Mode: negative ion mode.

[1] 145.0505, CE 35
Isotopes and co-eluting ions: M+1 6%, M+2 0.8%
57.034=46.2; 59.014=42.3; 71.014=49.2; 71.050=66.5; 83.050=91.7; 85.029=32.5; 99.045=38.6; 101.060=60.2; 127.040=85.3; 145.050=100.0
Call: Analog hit: 3-Hydroxyglutaric acid | O=C(O)CC(O)CC(=O)O | [M-H]- | delta -1.9793 | +CH2 -O. So [M-H]- of C6H10O4. The link is tentative. RT 156 s.
Annotated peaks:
- 57.034 = C3H5O- loss of C3H4O3
- 59.014 = C2H3O2- loss of C4H6O2
- 83.050 = C5H7O- loss of CH2O3
- 85.029 = C4H5O2- loss of C2H4O2
- 99.045 = C5H7O2- loss of CH2O2
- 101.060 = C5H9O2- loss of CO2
- 127.040 = C6H7O3- loss of H2O
- 145.050 = C6H9O4- precursor

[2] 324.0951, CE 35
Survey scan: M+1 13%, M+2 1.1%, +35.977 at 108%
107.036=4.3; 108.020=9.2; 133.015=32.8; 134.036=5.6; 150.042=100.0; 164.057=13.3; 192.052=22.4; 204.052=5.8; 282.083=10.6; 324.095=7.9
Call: Composition C12H14N5O6-; not identified further. Class: Purine nucleosides. (p = 1.00). RT 149 s.
Annotated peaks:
- 107.036 = C4H3N4-
- 108.020 = C4H2N3O-
- 134.036 = C6H4N3O- loss of C6H10N2O5
- 150.042 = C5H4N5O- loss of C7H10O5
- 164.057 = C6H6N5O- loss of C6H8O5
- 192.052 = C7H6N5O2- loss of C5H8O4
- 204.052 = C8H6N5O2- loss of C4H8O4
- 282.083 = C10H12N5O5- loss of C2H2O
- 324.095 = C12H14N5O6- precursor

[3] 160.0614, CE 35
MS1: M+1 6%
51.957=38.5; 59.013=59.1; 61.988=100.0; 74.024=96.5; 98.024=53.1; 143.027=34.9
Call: Composition C6H10NO4-; not identified further. Class: Carboxylic acids and derivatives. (p = 1.00). RT 207 s.
Annotated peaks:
- 59.013 = C2H3O2- loss of C4H7NO2
- 74.024 = C2H4NO2- loss of C4H6O2
- 98.024 = C4H4NO2- loss of C2H6O2

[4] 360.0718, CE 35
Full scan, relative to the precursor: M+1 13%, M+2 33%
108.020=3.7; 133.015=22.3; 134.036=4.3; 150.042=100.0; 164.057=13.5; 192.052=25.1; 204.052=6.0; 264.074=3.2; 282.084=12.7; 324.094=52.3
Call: C12H15ClN5O6-; most likely C12H15N5O6 as [M+Cl]-. No structure assigned. Class: Purine nucleosides. (p = 0.98). RT 147 s.
Annotated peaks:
- 134.036 = C6H4N3O-
- 150.042 = C5H4N5O-
- 164.057 = C6H6N5O- loss of C6H9ClO5
- 192.052 = C7H6N5O2- loss of C5H9ClO4
- 204.052 = C8H6N5O2- loss of C4H9ClO4
- 282.084 = C10H12N5O5- loss of C2H3ClO
- 324.094 = C12H14N5O6- loss of HCl
Ranked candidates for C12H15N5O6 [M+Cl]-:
- 0.18 CC(=O)OCC1OC(n2cnc3c(=O)[nH]c(N)nc32)C(O)C1O
- 0.06 CC(=O)Nc1nc2c(ncn2C2OC(CO)C(O)C2O)c(=O)[nH]1
- 0.76 not listed

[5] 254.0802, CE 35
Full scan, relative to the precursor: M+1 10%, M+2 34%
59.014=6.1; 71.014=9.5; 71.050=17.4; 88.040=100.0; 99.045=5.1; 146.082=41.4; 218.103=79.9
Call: C9H17NO5, seen as [M+Cl]-; assigned to pantothenic acid, CC(C)(CO)C(O)C(=O)NCCC(=O)O. Class: Organooxygen compounds. (p = 0.97). RT 181 s.
Annotated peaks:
- 59.014 = C2H3O2- acetate or sugar cross-ring ion
- 71.014 = C3H3O2- loss of C6H14ClNO3
- 71.050 = C4H7O- loss of C5H10ClNO4
- 88.040 = C3H6NO2- loss of C6H11ClO3
- 99.045 = C5H7O2- loss of C4H10ClNO3
- 146.082 = C6H12NO3- loss of C3H5ClO2
- 218.103 = C9H16NO5- loss of HCl
Ranked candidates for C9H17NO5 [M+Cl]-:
- 0.97 pantothenic acid, CC(C)(CO)C(O)C(=O)NCCC(=O)O
- 0.03 not listed

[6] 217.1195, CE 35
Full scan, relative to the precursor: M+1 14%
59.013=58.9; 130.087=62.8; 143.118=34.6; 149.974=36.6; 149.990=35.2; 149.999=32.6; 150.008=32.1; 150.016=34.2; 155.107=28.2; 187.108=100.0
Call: Composition C9H17N2O4-; not identified further. (p = 0.93). RT 187 s.
Annotated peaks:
- 59.013 = C2H3O2- loss of C7H14N2O2
- 130.087 = C6H12NO2- loss of C3H5NO2
- 143.118 = C7H15N2O- loss of C2H2O3
- 187.108 = C8H15N2O3- loss of CH2O

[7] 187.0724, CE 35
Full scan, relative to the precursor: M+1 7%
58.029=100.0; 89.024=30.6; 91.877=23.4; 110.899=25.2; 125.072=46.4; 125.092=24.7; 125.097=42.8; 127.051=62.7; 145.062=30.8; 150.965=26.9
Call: Composition C7H11N2O4-; not identified further. Class: Carboxylic acids and derivatives. (p = 1.00). RT 208 s.
Annotated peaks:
- 58.029 = C2H4NO- loss of C5H7NO3
- 89.024 = C3H5O3- loss of C4H6N2O
- 125.072 = C6H9N2O- loss of CH2O3
- 127.051 = C5H7N2O2- loss of C2H4O2
- 145.062 = C5H9N2O3- loss of C2H2O

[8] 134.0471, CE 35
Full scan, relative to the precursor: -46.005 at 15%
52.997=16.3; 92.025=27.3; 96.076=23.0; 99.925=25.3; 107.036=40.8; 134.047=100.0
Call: Composition C5H4N5-; not identified further. (p = 1.00). RT 208 s.
Annotated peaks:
- 92.025 = C4H2N3- loss of CH2N2
- 107.036 = C4H3N4- loss of HCN
- 134.047 = C5H4N5- precursor

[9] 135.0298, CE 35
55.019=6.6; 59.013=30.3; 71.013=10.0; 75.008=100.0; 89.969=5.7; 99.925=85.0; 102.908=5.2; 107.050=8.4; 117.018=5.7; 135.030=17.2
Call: Composition C4H7O5-; not identified further. (p = 1.00). RT 187 s.
Annotated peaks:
- 55.019 = C3H3O- loss of CH4O4
- 59.013 = C2H3O2- loss of C2H4O3
- 71.013 = C3H3O2- loss of CH2O2 + H2O
- 75.008 = C2H3O3- loss of C2H4O2
- 117.018 = C4H5O4- loss of H2O
- 135.030 = C4H7O5- precursor

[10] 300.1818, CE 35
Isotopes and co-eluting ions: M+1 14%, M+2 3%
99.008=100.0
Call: C15H26NO5-; most likely C15H27NO5 as [M-H]-. No structure assigned. (p = 0.97). RT 182 s.
Annotated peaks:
- 99.008 = C4H3O3-

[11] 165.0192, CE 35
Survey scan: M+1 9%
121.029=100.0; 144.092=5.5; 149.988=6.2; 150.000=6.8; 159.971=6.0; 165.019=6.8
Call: C8H5O4-; most likely C8H6O4 as [M-H]-. No structure assigned. (p = 0.97). RT 109 s.
Annotated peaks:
- 121.029 = C7H5O2- loss of CO2
- 165.019 = C8H5O4- precursor

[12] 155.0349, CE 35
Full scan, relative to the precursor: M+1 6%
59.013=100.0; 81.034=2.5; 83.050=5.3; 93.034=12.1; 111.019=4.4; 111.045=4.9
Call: Composition C7H7O4-; not identified further. (p = 0.99). RT 173 s.
Annotated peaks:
- 59.013 = C2H3O2- loss of C5H4O2
- 83.050 = C5H7O- loss of C2O3
- 93.034 = C6H5O- loss of CH2O3
- 111.045 = C6H7O2- loss of CO2

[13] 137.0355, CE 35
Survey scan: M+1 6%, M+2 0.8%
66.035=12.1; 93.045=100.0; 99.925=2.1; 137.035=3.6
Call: C6H5N2O2-; most likely C6H6N2O2 as [M-H]-. No structure assigned. (p = 0.98). RT 186 s.
Annotated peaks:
- 66.035 = C4H4N- loss of C2HNO2
- 93.045 = C5H5N2- loss of CO2
- 137.035 = C6H5N2O2- precursor
Ranked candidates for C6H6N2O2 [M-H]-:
- 0.26 Urocanic acid, O=C(O)C=Cc1cnc[nH]1
- 0.74 not listed

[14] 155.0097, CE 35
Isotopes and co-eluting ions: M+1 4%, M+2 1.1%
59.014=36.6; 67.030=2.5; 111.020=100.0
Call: C5H3N2O4-; most likely C5H4N2O4 as [M-H]-. No structure assigned. (p = 0.97). RT 157 s.
Annotated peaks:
- 59.014 = C2H3O2- loss of C3N2O2
- 111.020 = C4H3N2O2- loss of CO2
Ranked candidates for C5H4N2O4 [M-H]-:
- 0.15 Orotic acid, O=C(O)c1cc(O)nc(O)n1
- 0.85 not listed

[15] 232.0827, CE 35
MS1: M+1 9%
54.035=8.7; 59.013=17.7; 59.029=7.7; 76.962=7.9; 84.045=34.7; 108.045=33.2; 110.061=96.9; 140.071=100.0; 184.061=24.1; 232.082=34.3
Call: C9H14NO6-; most likely C9H15NO6 as [M-H]-. No structure assigned. (p = 0.91). RT 185 s.
Annotated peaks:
- 54.035 = C3H4N- loss of C6H10O6
- 59.013 = C2H3O2- loss of C7H11NO4
- 84.045 = C4H6NO- loss of C5H8O5
- 108.045 = C6H6NO- loss of C3H8O5
- 110.061 = C6H8NO- loss of C3H6O5
- 140.071 = C7H10NO2- loss of C2H4O4
- 184.061 = C8H10NO4- loss of CH4O2
- 232.082 = C9H14NO6- precursor

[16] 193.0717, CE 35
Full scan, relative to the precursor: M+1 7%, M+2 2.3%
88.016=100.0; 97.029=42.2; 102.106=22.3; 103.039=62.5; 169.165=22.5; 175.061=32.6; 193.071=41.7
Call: Composition C7H13O6-; not identified further. (p = 0.98). RT 187 s.
Annotated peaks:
- 97.029 = C5H5O2- loss of C2H8O4
- 103.039 = C4H7O3- loss of C3H6O3
- 175.061 = C7H11O5- loss of H2O
- 193.071 = C7H13O6- precursor
Ranked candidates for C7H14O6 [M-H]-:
- 0.15 5-(hydroxymethyl)-2-(methoxymethyl)oxolane-2,3,4-triol, COCC1(O)OC(CO)C(O)C1O
- 0.03 3-O-Methyl-fructose, COC(C(=O)CO)C(O)C(O)CO
- 0.82 not listed

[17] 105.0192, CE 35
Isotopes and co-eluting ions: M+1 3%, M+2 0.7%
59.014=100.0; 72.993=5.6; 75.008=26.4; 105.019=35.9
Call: Composition C3H5O4-; not identified further. (p = 1.00). RT 186 s.
Annotated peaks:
- 59.014 = C2H3O2- loss of CH2O2
- 72.993 = C2HO3- loss of CH4O
- 75.008 = C2H3O3- loss of CH2O
- 105.019 = C3H5O4- precursor

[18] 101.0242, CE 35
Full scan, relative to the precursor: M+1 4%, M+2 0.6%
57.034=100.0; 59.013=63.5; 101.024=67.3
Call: C4H5O3-; most likely C4H6O3 as [M-H]-. No structure assigned. (p = 0.93). RT 146 s.
Annotated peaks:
- 57.034 = C3H5O- loss of CO2
- 59.013 = C2H3O2- loss of C2H2O
- 101.024 = C4H5O3- precursor
Ranked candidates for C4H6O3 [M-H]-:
- 0.04 2-hydroxy-2-butenoic acid, CC=C(O)C(=O)O
- 0.04 T-HCA, O=C(O)C=CCO
- 0.03 3-hydroxybut-2-enoic acid, CC(O)=CC(=O)O
- 0.89 not listed

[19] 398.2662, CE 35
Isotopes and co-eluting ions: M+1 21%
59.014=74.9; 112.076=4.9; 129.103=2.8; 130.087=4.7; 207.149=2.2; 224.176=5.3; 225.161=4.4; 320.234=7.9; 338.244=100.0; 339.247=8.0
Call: Tentative composition C20H36N3O5-. (p = 0.89). RT 83 s.
Annotated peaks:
- 59.014 = C2H3O2-
- 112.076 = C6H10NO-
- 130.087 = C6H12NO2-
- 224.176 = C12H22N3O- loss of C8H14O4
- 225.161 = C12H21N2O2- loss of C8H15NO3
- 320.234 = C18H30N3O2- loss of C2H6O3
- 338.244 = C18H32N3O3- loss of C2H4O2

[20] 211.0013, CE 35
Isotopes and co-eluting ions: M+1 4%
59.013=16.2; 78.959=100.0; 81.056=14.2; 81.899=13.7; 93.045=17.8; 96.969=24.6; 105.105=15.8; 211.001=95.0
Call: C5H8O7P-; most likely C5H9O7P as [M-H]-. No structure assigned. (p = 0.95). RT 187 s.
Annotated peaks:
- 59.013 = C2H3O2- loss of C3H5O5P
- 78.959 = O3P- loss of C5H8O4
- 96.969 = H2O4P- loss of C5H6O3
- 211.001 = C5H8O7P- precursor
Ranked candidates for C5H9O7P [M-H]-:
- 0.15 O=P1(O)OC2OCC(O)C(O)C2O1
- 0.14 O=P1(O)OC2OC(CO)C(O)C2O1
- 0.71 not listed

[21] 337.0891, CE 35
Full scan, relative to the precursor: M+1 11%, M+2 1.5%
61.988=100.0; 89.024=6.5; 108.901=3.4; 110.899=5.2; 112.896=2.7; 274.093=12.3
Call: Tentative composition C11H17N2O10-. (p = 0.68). RT 176 s.
Annotated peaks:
- 89.024 = C3H5O3-

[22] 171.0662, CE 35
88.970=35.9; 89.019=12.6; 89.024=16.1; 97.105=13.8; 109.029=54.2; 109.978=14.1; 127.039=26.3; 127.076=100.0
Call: Composition C8H11O4-; not identified further. (p = 0.94). RT 187 s.
Annotated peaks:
- 89.024 = C3H5O3- loss of C5H6O
- 109.029 = C6H5O2- loss of C2H6O2
- 127.039 = C6H7O3- loss of C2H4O
- 127.076 = C7H11O2- loss of CO2

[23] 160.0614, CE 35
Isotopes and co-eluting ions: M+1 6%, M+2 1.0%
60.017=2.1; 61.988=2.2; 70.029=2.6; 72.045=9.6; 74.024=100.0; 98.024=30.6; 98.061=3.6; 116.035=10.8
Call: C6H11NO4, [M-H]-, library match (level 2). SMILES CC(=O)NC(C(=O)O)C(C)O. RT 181 s.
Annotated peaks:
- 70.029 = C3H4NO- loss of C3H6O3
- 72.045 = C3H6NO- loss of C3H4O3
- 74.024 = C2H4NO2- glycinate
- 98.024 = C4H4NO2- loss of C2H6O2
- 116.035 = C4H6NO3- loss of C2H4O

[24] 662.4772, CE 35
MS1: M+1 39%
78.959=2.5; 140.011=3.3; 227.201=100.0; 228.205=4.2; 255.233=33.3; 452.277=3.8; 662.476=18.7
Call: Lipid: PE 14:0_16:0 (C35H70NO8P, [M-H]-). RT 98 s.
Annotated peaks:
- 227.201 = C14H27O2-
- 255.233 = C16H31O2-
- 662.476 = C35H69NO8P- precursor

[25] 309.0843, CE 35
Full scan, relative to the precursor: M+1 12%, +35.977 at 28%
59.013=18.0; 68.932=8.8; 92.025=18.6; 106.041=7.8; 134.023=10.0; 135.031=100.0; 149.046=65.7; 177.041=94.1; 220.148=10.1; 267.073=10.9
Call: C12H13N4O6-; most likely C12H14N4O6 as [M-H]-. No structure assigned. (p = 0.99). RT 105 s.
Annotated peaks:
- 59.013 = C2H3O2-
- 92.025 = C4H2N3-
- 106.041 = C5H4N3-
- 135.031 = C5H3N4O- loss of C7H10O5
- 149.046 = C6H5N4O- loss of C6H8O5
- 177.041 = C7H5N4O2- loss of C5H8O4
- 267.073 = C10H11N4O5- loss of C2H2O
Ranked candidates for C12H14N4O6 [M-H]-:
- 0.22 CC(=O)OCC1OC(n2cnc3c(=O)[nH]cnc32)C(O)C1O
- 0.78 not listed

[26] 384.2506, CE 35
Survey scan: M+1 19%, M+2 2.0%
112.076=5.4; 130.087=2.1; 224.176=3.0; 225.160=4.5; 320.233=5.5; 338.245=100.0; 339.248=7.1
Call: Composition C19H34N3O5-; not identified further. (p = 0.99). RT 83 s.
Annotated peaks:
- 112.076 = C6H10NO-
- 225.160 = C12H21N2O2- loss of C7H13NO3
- 320.233 = C18H30N3O2- loss of CH2O2 + H2O
- 338.245 = C18H32N3O3- loss of CH2O2

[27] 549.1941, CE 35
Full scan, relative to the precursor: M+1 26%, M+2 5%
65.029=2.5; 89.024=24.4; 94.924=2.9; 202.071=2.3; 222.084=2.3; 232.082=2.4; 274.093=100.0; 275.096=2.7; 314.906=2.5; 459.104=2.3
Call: Composition C22H33N2O14-; not identified further. (p = 0.92). RT 176 s.
Annotated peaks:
- 89.024 = C3H5O3-
- 274.093 = C11H16NO7-

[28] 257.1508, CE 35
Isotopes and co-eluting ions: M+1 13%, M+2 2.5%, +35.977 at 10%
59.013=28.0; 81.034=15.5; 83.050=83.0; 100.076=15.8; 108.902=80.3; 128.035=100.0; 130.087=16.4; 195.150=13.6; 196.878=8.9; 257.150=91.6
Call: Composition C12H21N2O4-; not identified further. (p = 0.95). RT 189 s.
Annotated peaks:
- 59.013 = C2H3O2- loss of C10H18N2O2
- 81.034 = C5H5O- loss of C7H16N2O3
- 83.050 = C5H7O- loss of C7H14N2O3
- 100.076 = C5H10NO- loss of C7H11NO3
- 128.035 = C5H6NO3- loss of C7H15NO
- 130.087 = C6H12NO2- loss of C6H9NO2
- 195.150 = C11H19N2O- loss of CH2O3
- 257.150 = C12H21N2O4- precursor

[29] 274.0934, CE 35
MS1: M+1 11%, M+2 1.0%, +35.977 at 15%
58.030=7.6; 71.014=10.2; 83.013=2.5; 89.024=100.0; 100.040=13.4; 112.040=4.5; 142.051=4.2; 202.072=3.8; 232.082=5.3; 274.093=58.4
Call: Composition C11H16NO7-; not identified further. May be an in-source fragment. (p = 1.00). RT 172 s.
Annotated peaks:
- 58.030 = C2H4NO-
- 71.014 = C3H3O2-
- 89.024 = C3H5O3- loss of C8H11NO4
- 100.040 = C4H6NO2- loss of C7H10O5
- 112.040 = C5H6NO2- loss of C6H10O5
- 142.051 = C6H8NO3- loss of C5H8O4
- 232.082 = C9H14NO6- loss of C2H2O
- 274.093 = C11H16NO7- precursor

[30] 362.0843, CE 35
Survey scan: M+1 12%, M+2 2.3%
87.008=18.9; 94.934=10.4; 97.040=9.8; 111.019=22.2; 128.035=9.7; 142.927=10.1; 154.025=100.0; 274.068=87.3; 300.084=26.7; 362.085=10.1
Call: C12H16N3O10-; most likely C12H17N3O10 as [M-H]-. No structure assigned. (p = 0.90). RT 185 s.
Annotated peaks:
- 87.008 = C3H3O3-
- 97.040 = C4H5N2O-
- 111.019 = C4H3N2O2-
- 128.035 = C5H6NO3-
- 154.025 = C5H4N3O3-
- 274.068 = C9H12N3O7- loss of C3H4O3
- 362.085 = C12H16N3O10- precursor

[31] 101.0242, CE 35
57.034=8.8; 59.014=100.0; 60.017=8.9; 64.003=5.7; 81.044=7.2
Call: C4H5O3-; most likely C4H6O3 as [M-H]-. No structure assigned. (p = 0.95). RT 200 s.
Annotated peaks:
- 57.034 = C3H5O- loss of CO2
- 59.014 = C2H3O2- loss of C2H2O
Ranked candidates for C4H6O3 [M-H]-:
- 0.10 3-hydroxybut-3-enoic Acid, C=C(O)CC(=O)O
- 0.04 Acetic anhydride, CC(=O)OC(C)=O
- 0.86 not listed

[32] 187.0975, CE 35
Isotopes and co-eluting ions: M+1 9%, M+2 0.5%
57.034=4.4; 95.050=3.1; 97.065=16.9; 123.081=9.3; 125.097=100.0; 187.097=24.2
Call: C9H16O4, seen as [M-H]-. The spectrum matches Azelaic acid, O=C(O)CCCCCCCC(=O)O (MSI level 2). Shorthand FA 9:1;O2. Compound class: Fatty Acyls. RT 188 s.
Annotated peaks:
- 57.034 = C3H5O- loss of C6H10O3
- 95.050 = C6H7O- loss of C3H8O3
- 97.065 = C6H9O- loss of C3H6O3
- 123.081 = C8H11O- loss of CH2O2 + H2O
- 125.097 = C8H13O- loss of CH2O3
- 187.097 = C9H15O4- precursor

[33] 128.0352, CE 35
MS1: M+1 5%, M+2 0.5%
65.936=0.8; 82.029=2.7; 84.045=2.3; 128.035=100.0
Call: Composition C5H6NO3-; not identified further. (p = 1.00). RT 186 s.
Annotated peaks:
- 82.029 = C4H4NO- loss of CH2O2
- 84.045 = C4H6NO- loss of CO2
- 128.035 = C5H6NO3- precursor

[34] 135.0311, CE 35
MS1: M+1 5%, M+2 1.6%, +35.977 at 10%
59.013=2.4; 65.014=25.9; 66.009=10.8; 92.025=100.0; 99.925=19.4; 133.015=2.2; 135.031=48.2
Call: C5H3N4O-; most likely C5H4N4O as [M-H]-. No structure assigned. Class: Imidazopyrimidines. (p = 0.99). RT 149 s.
Annotated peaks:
- 65.014 = C3HN2- loss of C2H2N2O
- 92.025 = C4H2N3- loss of HNCO
- 135.031 = C5H3N4O- precursor
Ranked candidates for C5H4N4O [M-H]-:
- 0.26 Hypoxanthine, Oc1ncnc2nc[nH]c12
- 0.16 Allopurinol, Oc1ncnc2n[nH]cc12
- 0.05 2-Hydroxypurine, O=c1ncc2[nH]cnc2[nH]1
- 0.53 not listed

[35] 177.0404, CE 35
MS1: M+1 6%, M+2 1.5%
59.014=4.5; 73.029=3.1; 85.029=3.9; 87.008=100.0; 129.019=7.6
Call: [M-H]- of 2-keto-3-deoxy-d-gluconic acid (C6H10O6); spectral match. O=C(O)C(=O)CC(O)C(O)CO. Class: Organic acids and derivatives / Keto acids and derivatives. RT 187 s.
Annotated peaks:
- 59.014 = C2H3O2- acetate or sugar cross-ring ion
- 73.029 = C3H5O2- loss of C3H4O4
- 85.029 = C4H5O2- loss of C2H4O4
- 87.008 = C3H3O3- loss of C3H6O3
- 129.019 = C5H5O4- loss of CH4O2

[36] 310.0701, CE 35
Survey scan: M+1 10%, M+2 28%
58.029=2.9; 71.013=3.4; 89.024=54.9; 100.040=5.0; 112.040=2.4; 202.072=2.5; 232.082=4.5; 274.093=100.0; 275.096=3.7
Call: C11H17ClNO7-; most likely C11H17NO7 as [M+Cl]-. No structure assigned. (p = 0.90). RT 174 s.
Annotated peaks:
- 89.024 = C3H5O3-
- 100.040 = C4H6NO2-
- 232.082 = C9H14NO6- loss of C2H3ClO
- 274.093 = C11H16NO7- loss of HCl
Ranked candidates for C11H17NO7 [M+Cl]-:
- 0.48 CC(O)=NC1C2OCC(O2)C(O)C1OC(C)C(=O)O
- 0.03 CC(=O)NC1C2COC(O2)C(O)C1OC(C)C(=O)O
- 0.49 not listed

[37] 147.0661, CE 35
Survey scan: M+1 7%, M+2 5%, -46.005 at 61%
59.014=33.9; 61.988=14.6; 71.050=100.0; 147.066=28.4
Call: Composition C6H11O4-; not identified further. (p = 0.99). RT 91 s.
Annotated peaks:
- 59.014 = C2H3O2- loss of C4H8O2
- 71.050 = C4H7O- loss of C2H4O3
- 147.066 = C6H11O4- precursor

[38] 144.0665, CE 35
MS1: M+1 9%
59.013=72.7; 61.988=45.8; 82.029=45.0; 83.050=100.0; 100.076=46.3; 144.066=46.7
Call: Composition C6H10NO3-; not identified further. (p = 0.95). RT 189 s.
Annotated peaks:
- 59.013 = C2H3O2- loss of C4H7NO
- 82.029 = C4H4NO- loss of C2H6O2
- 83.050 = C5H7O- loss of CH3NO2
- 100.076 = C5H10NO- loss of CO2
- 144.066 = C6H10NO3- precursor

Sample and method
Source: Vibrio cholerae
Mass spectrometer: Thermo Fusion Orbitrap
Method: hilic neg
Strain: N16961 background
Material: bacterial cells
Run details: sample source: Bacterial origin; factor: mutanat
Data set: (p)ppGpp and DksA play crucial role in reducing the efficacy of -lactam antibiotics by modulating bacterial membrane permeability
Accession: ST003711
